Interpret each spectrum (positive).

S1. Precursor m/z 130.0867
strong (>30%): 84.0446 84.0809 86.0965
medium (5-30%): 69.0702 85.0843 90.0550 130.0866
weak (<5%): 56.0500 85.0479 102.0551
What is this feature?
Likely formula C6H11NO2 ([M+H]+, ion C6H12NO2+). Confidence 0.90. RT = 0.3 min.
Structure candidates for C6H11NO2 [M+H]+, most likely first: 2-iminohexanoic acid, CCCCC(=N)C(=O)O, p=0.08; 2-imino-3-methylpentanoic acid, CCC(C)C(=N)C(=O)O, p=0.07; not listed, p=0.85
Annotated peaks: m/z 69.0702 C5H9+; m/z 84.0446 C4H6NO+; m/z 84.0809 C5H10N+; m/z 86.0965 C5H12N+; m/z 90.0550 C3H8NO2+; m/z 102.0551 C4H8NO2+; m/z 130.0866 C6H12NO2+ (precursor)

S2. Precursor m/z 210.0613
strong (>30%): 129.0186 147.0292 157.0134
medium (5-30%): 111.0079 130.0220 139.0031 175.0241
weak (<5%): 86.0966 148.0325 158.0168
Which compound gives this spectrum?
Neutral formula C6H8O7 ([M+NH4]+); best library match Citric acid, SMILES O=C(O)CC(O)(CC(=O)O)C(=O)O. RT = 0.3 min.
Annotated peaks: m/z 111.0079 C5H3O3+; m/z 129.0186 C5H5O4+; m/z 147.0292 C5H7O5+; m/z 157.0134 C6H5O5+; m/z 175.0241 C6H7O6+

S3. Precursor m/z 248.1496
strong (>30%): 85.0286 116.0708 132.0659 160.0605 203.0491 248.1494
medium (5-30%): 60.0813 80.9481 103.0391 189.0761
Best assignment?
CAR 4:0;O, C11H21NO5, [M+H]+; acylcarnitine by its class-specific fragments. RT = 0.4 min.
Annotated peaks: m/z 60.0813 C3H10N+; m/z 85.0286 C4H5O2+; m/z 103.0391 C4H7O3+; m/z 116.0708 C5H10NO2+; m/z 132.0659 C5H10NO3+; m/z 160.0605 C6H10NO4+; m/z 189.0761 C8H13O5+; m/z 248.1494 C11H22NO5+ (precursor)

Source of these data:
Sample origin: Homo sapiens
MS platform: Q Exactive
Study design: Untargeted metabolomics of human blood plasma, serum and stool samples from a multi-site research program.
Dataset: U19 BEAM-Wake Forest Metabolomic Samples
Keywords: Serum, Plasma, Fecal
MassIVE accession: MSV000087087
